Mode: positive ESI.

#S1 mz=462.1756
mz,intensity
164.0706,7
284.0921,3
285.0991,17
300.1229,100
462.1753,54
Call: The ion is C23H28NO9+. CE 27.5.
Peak formulas, by exact mass: 164.0706 C9H10NO2+ | 285.0991 C16H15NO4+• | 300.1229 C17H18NO4+ | 462.1753 C23H28NO9+ (precursor)

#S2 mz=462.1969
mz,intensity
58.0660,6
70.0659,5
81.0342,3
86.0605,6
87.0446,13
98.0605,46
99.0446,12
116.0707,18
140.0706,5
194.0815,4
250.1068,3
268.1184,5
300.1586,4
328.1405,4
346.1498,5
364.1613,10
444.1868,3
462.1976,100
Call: The ion is C20H32NO11+. CE 27.5.
Peak formulas, by exact mass: 58.0660 C3H8N+ | 70.0659 C4H8N+ | 81.0342 C5H5O+ | 86.0605 C4H8NO+ | 87.0446 C4H7O2+ | 98.0605 C5H8NO+ | 99.0446 C5H7O2+ | 116.0707 C5H10NO2+ | 140.0706 C7H10NO2+ | 194.0815 C10H12NO3+ | 250.1068 C13H16NO4+ | 268.1184 C13H18NO5+ | 300.1586 C18H22NO3+ | 328.1405 C15H22NO7+ | 346.1498 C15H24NO8+ | 364.1613 C15H26NO9+ (loss of C5H6O2) | 444.1868 C20H30NO10+ (loss of H2O) | 462.1976 C20H32NO11+ (precursor)

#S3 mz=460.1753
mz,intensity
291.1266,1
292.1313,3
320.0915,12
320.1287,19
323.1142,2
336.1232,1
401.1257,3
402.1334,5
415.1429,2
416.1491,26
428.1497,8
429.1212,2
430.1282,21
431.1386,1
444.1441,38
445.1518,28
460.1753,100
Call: The ion is C27H26NO6+. CE 27.5.
Peak formulas, by exact mass: 320.0915 C19H14NO4+ | 320.1287 C20H18NO3+ | 402.1334 C24H20NO5+ (loss of C3H6O) | 416.1491 C25H22NO5+ (loss of C2H4O) | 428.1497 C26H22NO5+ (loss of CH4O) | 430.1282 C25H20NO6+ (loss of C2H6) | 444.1441 C26H22NO6+ (loss of CH4) | 445.1518 C26H23NO6+• | 460.1753 C27H26NO6+ (precursor)

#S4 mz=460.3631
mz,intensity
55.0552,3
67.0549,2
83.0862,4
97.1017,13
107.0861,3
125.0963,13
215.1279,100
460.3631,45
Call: Precursor ion composition C25H50NO6+; no structure assigned. CE 27.5.
Peak formulas, by exact mass: 83.0862 C6H11+ | 97.1017 C7H13+ | 125.0963 C8H13O+ | 215.1279 C11H19O4+ | 460.3631 C25H50NO6+ (precursor)

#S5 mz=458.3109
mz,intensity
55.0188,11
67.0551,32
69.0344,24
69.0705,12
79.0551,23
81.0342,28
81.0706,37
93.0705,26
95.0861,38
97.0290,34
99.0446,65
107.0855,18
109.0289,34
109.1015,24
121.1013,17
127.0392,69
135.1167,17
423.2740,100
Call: Ion C24H44NO7+, likely [M+NH4]+ of C24H40O7; structure open. CE 27.5.
Peak formulas, by exact mass: 55.0188 C3H3O+ | 67.0551 C5H7+ | 69.0344 C4H5O+ | 69.0705 C5H9+ | 79.0551 C6H7+ | 81.0342 C5H5O+ | 81.0706 C6H9+ | 93.0705 C7H9+ | 95.0861 C7H11+ | 97.0290 C5H5O2+ | 99.0446 C5H7O2+ | 107.0855 C8H11+ | 109.0289 C6H5O2+ | 109.1015 C8H13+ | 121.1013 C9H13+ | 127.0392 C6H7O3+ | 135.1167 C10H15+ | 423.2740 C24H39O6+ (loss of H2O + NH3)

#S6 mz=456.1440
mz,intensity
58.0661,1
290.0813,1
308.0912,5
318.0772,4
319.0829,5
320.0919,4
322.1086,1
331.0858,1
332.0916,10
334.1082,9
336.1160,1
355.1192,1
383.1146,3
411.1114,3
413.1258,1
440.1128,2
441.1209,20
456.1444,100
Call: The ion is C27H22NO6+. CE 27.5.
Peak formulas, by exact mass: 290.0813 C18H12NO3+ | 308.0912 C18H14NO4+ | 318.0772 C19H12NO4+ | 319.0829 C19H13NO4+• | 320.0919 C19H14NO4+ | 322.1086 C19H16NO4+ | 332.0916 C20H14NO4+ | 334.1082 C20H16NO4+ | 383.1146 C24H17NO4+• | 411.1114 C25H17NO5+• | 440.1128 C26H18NO6+ (loss of CH4) | 441.1209 C26H19NO6+• | 456.1444 C27H22NO6+ (precursor)

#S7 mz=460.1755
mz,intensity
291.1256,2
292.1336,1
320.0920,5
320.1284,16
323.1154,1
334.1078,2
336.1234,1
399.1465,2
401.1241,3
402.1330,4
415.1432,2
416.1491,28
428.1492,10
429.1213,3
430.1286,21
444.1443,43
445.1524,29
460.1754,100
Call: The ion is C27H26NO6+. CE 27.5.
Peak formulas, by exact mass: 320.0920 C19H14NO4+ | 320.1284 C20H18NO3+ | 402.1330 C24H20NO5+ (loss of C3H6O) | 416.1491 C25H22NO5+ (loss of C2H4O) | 428.1492 C26H22NO5+ (loss of CH4O) | 430.1286 C25H20NO6+ (loss of C2H6) | 444.1443 C26H22NO6+ (loss of CH4) | 445.1524 C26H23NO6+• | 460.1754 C27H26NO6+ (precursor)

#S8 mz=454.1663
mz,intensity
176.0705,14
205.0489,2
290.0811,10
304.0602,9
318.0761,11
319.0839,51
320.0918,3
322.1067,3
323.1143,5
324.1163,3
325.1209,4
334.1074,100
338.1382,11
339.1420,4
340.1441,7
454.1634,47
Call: Unassigned. CE 27.5.

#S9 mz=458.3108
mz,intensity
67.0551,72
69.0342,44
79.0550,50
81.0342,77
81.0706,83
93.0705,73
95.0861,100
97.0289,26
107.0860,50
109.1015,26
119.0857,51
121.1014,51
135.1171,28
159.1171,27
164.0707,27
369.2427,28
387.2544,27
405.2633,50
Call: The ion is C24H44NO7+. CE 27.5.
Peak formulas, by exact mass: 67.0551 C5H7+ | 69.0342 C4H5O+ | 79.0550 C6H7+ | 81.0342 C5H5O+ | 81.0706 C6H9+ | 93.0705 C7H9+ | 95.0861 C7H11+ | 97.0289 C5H5O2+ | 107.0860 C8H11+ | 109.1015 C8H13+ | 119.0857 C9H11+ | 121.1014 C9H13+ | 135.1171 C10H15+ | 159.1171 C12H15+ | 164.0707 C9H10NO2+ | 369.2427 C24H33O3+ (loss of H11NO4) | 387.2544 C24H35O4+ (loss of H9NO3) | 405.2633 C24H37O5+ (loss of 2 H2O + NH3)

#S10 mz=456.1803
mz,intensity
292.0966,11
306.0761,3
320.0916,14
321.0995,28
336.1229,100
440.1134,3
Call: The ion is C28H26NO5+. CE 27.5.
Candidates for C28H25NO5 [M+H]+, with the chance of each: COc1ccc2c(c1OC)C(CC(=O)c1ccccc1)N1CCc3cc4c(cc3C1=C2)OCO4 21% | not listed 79%
Peak formulas, by exact mass: 292.0966 C18H14NO3+ | 320.0916 C19H14NO4+ | 321.0995 C19H15NO4+• | 336.1229 C20H18NO4+

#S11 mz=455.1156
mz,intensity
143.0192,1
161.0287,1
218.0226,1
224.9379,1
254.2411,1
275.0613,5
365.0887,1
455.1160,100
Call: Unknown. CE 27.5.

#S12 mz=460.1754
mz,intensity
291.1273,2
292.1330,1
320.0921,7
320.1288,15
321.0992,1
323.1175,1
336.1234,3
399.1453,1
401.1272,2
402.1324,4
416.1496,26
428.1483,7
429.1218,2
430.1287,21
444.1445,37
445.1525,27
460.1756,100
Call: The ion is C27H26NO6+. CE 27.5.
Peak formulas, by exact mass: 320.0921 C19H14NO4+ | 320.1288 C20H18NO3+ | 336.1234 C20H18NO4+ | 402.1324 C24H20NO5+ (loss of C3H6O) | 416.1496 C25H22NO5+ (loss of C2H4O) | 428.1483 C26H22NO5+ (loss of CH4O) | 430.1287 C25H20NO6+ (loss of C2H6) | 444.1445 C26H22NO6+ (loss of CH4) | 445.1525 C26H23NO6+• | 460.1756 C27H26NO6+ (precursor)

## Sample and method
Organism listed for the study: Coptis chinensis
Instrument: Q Exactive
Data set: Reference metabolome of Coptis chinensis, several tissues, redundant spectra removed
